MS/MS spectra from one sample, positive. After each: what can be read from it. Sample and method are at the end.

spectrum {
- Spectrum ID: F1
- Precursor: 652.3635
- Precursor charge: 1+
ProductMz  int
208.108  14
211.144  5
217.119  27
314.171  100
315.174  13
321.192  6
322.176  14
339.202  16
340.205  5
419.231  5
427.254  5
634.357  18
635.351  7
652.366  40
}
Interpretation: C30H50N7O9+; most likely C30H49N7O9 as [M+H]+. No structure assigned. Likely class: Polypeptides. (p = 0.95). Eluted at 229 s.
Possible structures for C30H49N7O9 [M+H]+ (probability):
- CC(C)CC(NC(=O)C1CCCN1C(=O)C(N)CCC(N)=O)C(=O)N1CCCC1C(=O)N1CCCC1C(=O)NC(C(=O)O)C(C)O (in silico) (0.16)
- something else (0.84)
Peak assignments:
- m/z 419.231 C19H35N2O8+
- m/z 652.366 C30H50N7O9+ (precursor)

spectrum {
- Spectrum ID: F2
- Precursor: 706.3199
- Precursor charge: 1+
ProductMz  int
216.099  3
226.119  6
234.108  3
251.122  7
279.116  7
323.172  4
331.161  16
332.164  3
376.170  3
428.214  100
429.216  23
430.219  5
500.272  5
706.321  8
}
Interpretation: C32H48N7O9S+; most likely C32H47N7O9S as [M+H]+. No structure assigned. Likely class: Polypeptides. (p = 0.98). Eluted at 247 s.
Possible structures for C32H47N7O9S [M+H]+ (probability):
- CSCCC(N)C(=O)NC(Cc1ccccc1)C(=O)N1CCCC1C(=O)N1CCCC1C(=O)NC(CCC(N)=O)C(=O)NC(CO)C(=O)O (in silico) (0.21)
- something else (0.79)

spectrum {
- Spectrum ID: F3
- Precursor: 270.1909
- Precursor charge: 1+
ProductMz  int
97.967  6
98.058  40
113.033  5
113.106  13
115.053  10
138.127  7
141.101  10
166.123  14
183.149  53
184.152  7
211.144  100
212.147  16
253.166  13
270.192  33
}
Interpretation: C12H24N5O2+; most likely C12H23N5O2 as [M+H]+. No structure assigned. Likely class: Carboxylic acids and derivatives. (p = 0.95). Eluted at 99 s.
Possible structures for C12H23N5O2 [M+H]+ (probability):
- cyclo(L-Leu-Arg), CC(C)CC1NC(=O)C(CCCNC(=N)N)NC1=O (0.44)
- CCC(C)C1NC(=O)C(CCCNC(=N)N)NC1=O (in silico) (0.07)
- something else (0.49)
Peak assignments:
- m/z 113.033 C4H5N2O2+
- m/z 113.106 C6H13N2+
- m/z 115.053 C9H7+
- m/z 138.127 C9H16N+
- m/z 141.101 C7H13N2O+
- m/z 183.149 C10H19N2O+ (loss of C2H5N3O)
- m/z 211.144 C11H19N2O2+ (loss of CH5N3)
- m/z 253.166 C12H21N4O2+ (loss of NH3)
- m/z 270.192 C12H24N5O2+ (precursor)

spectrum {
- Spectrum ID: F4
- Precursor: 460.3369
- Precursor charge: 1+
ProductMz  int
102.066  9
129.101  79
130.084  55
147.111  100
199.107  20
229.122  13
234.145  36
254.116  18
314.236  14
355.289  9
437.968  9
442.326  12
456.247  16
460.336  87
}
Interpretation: C23H46N3O6+; most likely C23H45N3O6 as [M+H]+. No structure assigned. Likely class: Polypeptides. (p = 0.93). Eluted at 475 s.
Possible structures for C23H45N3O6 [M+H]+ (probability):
- CCCCCCCCCCCC(O)CC(=O)NC(CO)C(=O)NC(CCCCN)C(=O)O (in silico) (0.20)
- something else (0.80)
Peak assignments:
- m/z 102.066 C3H8N3O+
- m/z 129.101 C6H13N2O+
- m/z 130.084 C6H12NO2+
- m/z 147.111 C6H15N2O2+
- m/z 199.107 C9H15N2O3+
- m/z 229.122 C15H17O2+
- m/z 355.289 C20H39N2O3+
- m/z 442.326 C23H44N3O5+ (loss of H2O)
- m/z 460.336 C23H46N3O6+ (precursor)

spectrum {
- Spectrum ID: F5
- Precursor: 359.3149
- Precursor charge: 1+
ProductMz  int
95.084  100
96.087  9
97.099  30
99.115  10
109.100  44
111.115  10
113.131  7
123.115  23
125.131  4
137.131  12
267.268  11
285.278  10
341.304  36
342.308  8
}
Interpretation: [M+H]+ of MG 18:0, C21H42O4. (p = 0.90). Eluted at 818 s.
Peak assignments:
- m/z 95.084 C7H11+
- m/z 97.099 C7H13+
- m/z 99.115 C7H15+
- m/z 109.100 C8H13+
- m/z 111.115 C8H15+
- m/z 113.131 C8H17+
- m/z 123.115 C9H15+
- m/z 125.131 C9H17+
- m/z 137.131 C10H17+
- m/z 267.268 C18H35O+ (loss of C3H8O3)
- m/z 285.278 C18H37O2+ (loss of C3H6O2)
- m/z 341.304 C21H41O3+ (loss of H2O)

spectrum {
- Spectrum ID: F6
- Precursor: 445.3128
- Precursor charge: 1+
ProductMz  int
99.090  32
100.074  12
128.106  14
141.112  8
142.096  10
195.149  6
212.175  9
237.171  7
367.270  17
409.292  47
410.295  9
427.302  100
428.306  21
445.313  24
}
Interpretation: The ion is C20H41N6O5+. This ion alone may not settle the call. (p = 0.92). Eluted at 279 s.
Peak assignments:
- m/z 99.090 C5H11N2+
- m/z 100.074 C5H10NO+
- m/z 128.106 C7H14NO+
- m/z 141.112 C6H13N4+
- m/z 142.096 C6H12N3O+
- m/z 195.149 C11H19N2O+
- m/z 237.171 C12H21N4O+
- m/z 367.270 C19H35N4O3+ (loss of CH6N2O2)
- m/z 409.292 C20H37N6O3+ (loss of 2 H2O)
- m/z 427.302 C20H39N6O4+ (loss of H2O)
- m/z 445.313 C20H41N6O5+ (precursor)

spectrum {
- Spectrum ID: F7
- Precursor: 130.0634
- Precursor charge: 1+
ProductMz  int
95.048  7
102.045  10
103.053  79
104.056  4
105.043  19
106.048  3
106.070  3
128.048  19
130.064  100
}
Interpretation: The ion is C9H8N+. (p = 0.98). Eluted at 317 s.
Peak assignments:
- m/z 103.053 C8H7+ (loss of HCN)
- m/z 130.064 C9H8N+ (precursor)

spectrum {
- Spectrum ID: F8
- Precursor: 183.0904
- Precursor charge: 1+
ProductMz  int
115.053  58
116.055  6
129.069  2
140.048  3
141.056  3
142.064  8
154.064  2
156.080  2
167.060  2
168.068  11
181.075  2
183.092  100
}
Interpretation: Level 2: Harman | C12H10N2 | [M+H]+ | Cc1nccc2c1[nH]c1ccccc12. (Alkaloids and derivatives / Harmala alkaloids). Eluted at 254 s.
Peak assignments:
- m/z 115.053 C9H7+ (loss of C3H4N2)
- m/z 129.069 C10H9+ (loss of C2H2N2)
- m/z 140.048 C10H6N+ (loss of C2H5N)
- m/z 142.064 C10H8N+ (loss of C2H3N)
- m/z 154.064 C11H8N+ (loss of CH3N)
- m/z 156.080 C11H10N+ (loss of HCN)
- m/z 167.060 C11H7N2+ (loss of CH4)
- m/z 183.092 C12H11N2+ (precursor)

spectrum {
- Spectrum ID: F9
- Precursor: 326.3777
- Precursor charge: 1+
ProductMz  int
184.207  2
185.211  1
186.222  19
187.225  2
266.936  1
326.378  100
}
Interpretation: [M]+ of C22H48N: Didecyl-dimethylammonium, CCCCCCCCCC[N+](C)(C)CCCCCCCCCC, or an isomer much like it. Likely class: Organonitrogen compounds. (p = 0.96). Eluted at 708 s.
Possible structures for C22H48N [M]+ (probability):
- Didecyl-dimethylammonium, CCCCCCCCCC[N+](C)(C)CCCCCCCCCC (0.96)
- something else (0.04)
Peak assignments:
- m/z 186.222 C12H28N+
- m/z 326.378 C22H48N+ (precursor)

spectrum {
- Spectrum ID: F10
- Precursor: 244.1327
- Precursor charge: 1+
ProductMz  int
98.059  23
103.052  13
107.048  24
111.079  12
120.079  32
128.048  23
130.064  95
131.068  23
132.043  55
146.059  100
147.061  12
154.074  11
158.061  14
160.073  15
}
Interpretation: Best ion formula, uncertain: C15H18NO2+. (p = 0.65). Eluted at 379 s.
Peak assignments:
- m/z 98.059 C5H8NO+
- m/z 103.052 C8H7+
- m/z 107.048 C7H7O+
- m/z 111.079 C7H11O+
- m/z 120.079 C8H10N+
- m/z 128.048 C9H6N+
- m/z 130.064 C9H8N+
- m/z 132.043 C8H6NO+
- m/z 146.059 C9H8NO+ (loss of C6H10O)
- m/z 160.073 C10H10NO+ (loss of C5H8O)

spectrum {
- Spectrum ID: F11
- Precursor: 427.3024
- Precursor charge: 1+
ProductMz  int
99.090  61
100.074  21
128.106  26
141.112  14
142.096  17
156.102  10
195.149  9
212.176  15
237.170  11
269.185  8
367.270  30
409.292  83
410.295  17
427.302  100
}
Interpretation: Tentative: leupeptin (C20H38N6O4, [M+H]+), CC(=O)NC(CC(C)C)C(=O)NC(CC(C)C)C(=O)NC(C=O)CCCN=C(N)N, or a close isomer. Class: Organic acids and derivatives / Carboxylic acids and derivatives. Possibly an in-source product of F6. Eluted at 280 s.
Peak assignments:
- m/z 99.090 C5H11N2+
- m/z 141.112 C6H13N4+
- m/z 142.096 C6H12N3O+
- m/z 237.170 C12H21N4O+
- m/z 367.270 C19H35N4O3+ (loss of CH4N2O)
- m/z 409.292 C20H37N6O3+ (loss of H2O)
- m/z 427.302 C20H39N6O4+ (precursor)

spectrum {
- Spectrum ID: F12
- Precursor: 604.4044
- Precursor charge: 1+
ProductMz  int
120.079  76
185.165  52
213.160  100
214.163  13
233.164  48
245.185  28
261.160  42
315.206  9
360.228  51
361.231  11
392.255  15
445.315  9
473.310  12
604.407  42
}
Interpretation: C32H54N5O6+; most likely C32H53N5O6 as [M+H]+. No structure assigned. (p = 1.00). Eluted at 476 s.
Peak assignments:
- m/z 120.079 C8H10N+
- m/z 185.165 C10H21N2O+
- m/z 233.164 C14H21N2O+
- m/z 360.228 C20H30N3O3+
- m/z 392.255 C21H34N3O4+
- m/z 604.407 C32H54N5O6+ (precursor)

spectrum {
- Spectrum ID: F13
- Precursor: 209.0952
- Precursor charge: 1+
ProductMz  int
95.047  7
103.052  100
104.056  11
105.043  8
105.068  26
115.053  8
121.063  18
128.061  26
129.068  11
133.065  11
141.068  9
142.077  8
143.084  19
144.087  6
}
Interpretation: The ion is C15H13O+. (p = 0.91). Eluted at 466 s.
Peak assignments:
- m/z 95.047 C6H7O+
- m/z 103.052 C8H7+
- m/z 105.068 C8H9+
- m/z 115.053 C9H7+ (loss of C6H6O)
- m/z 121.063 C8H9O+ (loss of C7H4)
- m/z 129.068 C10H9+ (loss of C5H4O)
- m/z 133.065 C9H9O+ (loss of C6H4)
- m/z 141.068 C11H9+ (loss of C4H4O)
- m/z 143.084 C11H11+ (loss of C4H2O)

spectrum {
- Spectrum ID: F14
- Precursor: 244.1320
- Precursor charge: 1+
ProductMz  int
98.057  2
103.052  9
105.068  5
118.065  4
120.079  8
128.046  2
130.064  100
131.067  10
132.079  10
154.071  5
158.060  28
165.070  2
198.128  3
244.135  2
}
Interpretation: The ion is C15H18NO2+. (p = 0.96). Eluted at 540 s.
Peak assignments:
- m/z 103.052 C8H7+
- m/z 105.068 C8H9+
- m/z 120.079 C8H10N+
- m/z 130.064 C9H8N+
- m/z 132.079 C9H10N+
- m/z 158.060 C10H8NO+ (loss of C5H10O)

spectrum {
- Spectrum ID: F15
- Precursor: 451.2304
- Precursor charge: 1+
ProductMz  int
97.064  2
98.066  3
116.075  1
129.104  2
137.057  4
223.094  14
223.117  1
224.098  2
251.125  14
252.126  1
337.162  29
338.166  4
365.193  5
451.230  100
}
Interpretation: C22H36NaO8+; most likely C22H36O8 as [M+Na]+. No structure assigned. (p = 0.93). Eluted at 668 s.
Peak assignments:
- m/z 97.064 C6H9O+
- m/z 223.117 C9H19O6+
- m/z 451.230 C22H36NaO8+ (precursor)

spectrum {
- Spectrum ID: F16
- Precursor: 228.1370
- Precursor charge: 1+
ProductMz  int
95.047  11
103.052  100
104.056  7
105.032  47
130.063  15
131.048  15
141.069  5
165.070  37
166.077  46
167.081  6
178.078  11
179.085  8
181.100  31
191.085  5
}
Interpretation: The ion is C15H18NO+. Likely class: Benzene and substituted derivatives. (p = 1.00). Eluted at 464 s.
Peak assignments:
- m/z 95.047 C6H7O+
- m/z 103.052 C8H7+
- m/z 105.032 C7H5O+
- m/z 130.063 C9H8N+ (loss of C6H10O)
- m/z 131.048 C9H7O+ (loss of C6H11N)
- m/z 141.069 C11H9+ (loss of C4H9NO)
- m/z 165.070 C13H9+ (loss of C2H9NO)
- m/z 179.085 C14H11+ (loss of CH7NO)
- m/z 181.100 C14H13+ (loss of CH5NO)

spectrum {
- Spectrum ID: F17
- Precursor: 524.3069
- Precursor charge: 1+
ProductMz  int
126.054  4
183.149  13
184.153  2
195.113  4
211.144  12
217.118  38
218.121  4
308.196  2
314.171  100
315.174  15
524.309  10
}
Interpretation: C25H42N5O7+; most likely C25H41N5O7 as [M+H]+. No structure assigned. Likely class: Polypeptides. (p = 0.99). Eluted at 215 s.
Possible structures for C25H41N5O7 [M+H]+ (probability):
- CCC(C)C(NC(=O)C1CCCN1)C(=O)N1CCCC1C(=O)N1CCCC1C(=O)NC(C(=O)O)C(C)O (in silico) (0.16)
- CC(C)CC(NC(=O)C1CCCN1)C(=O)N1CCCC1C(=O)N1CCCC1C(=O)NC(C(=O)O)C(C)O (in silico) (0.08)
- something else (0.76)
Peak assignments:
- m/z 183.149 C10H19N2O+
- m/z 524.309 C25H42N5O7+ (precursor)

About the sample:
Sample origin: Xenorhabdus
Mass spectrometer: impact
Preparation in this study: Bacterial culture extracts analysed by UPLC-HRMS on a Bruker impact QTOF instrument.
Project: Xenorhabdus Photorhabdus GoetheUni
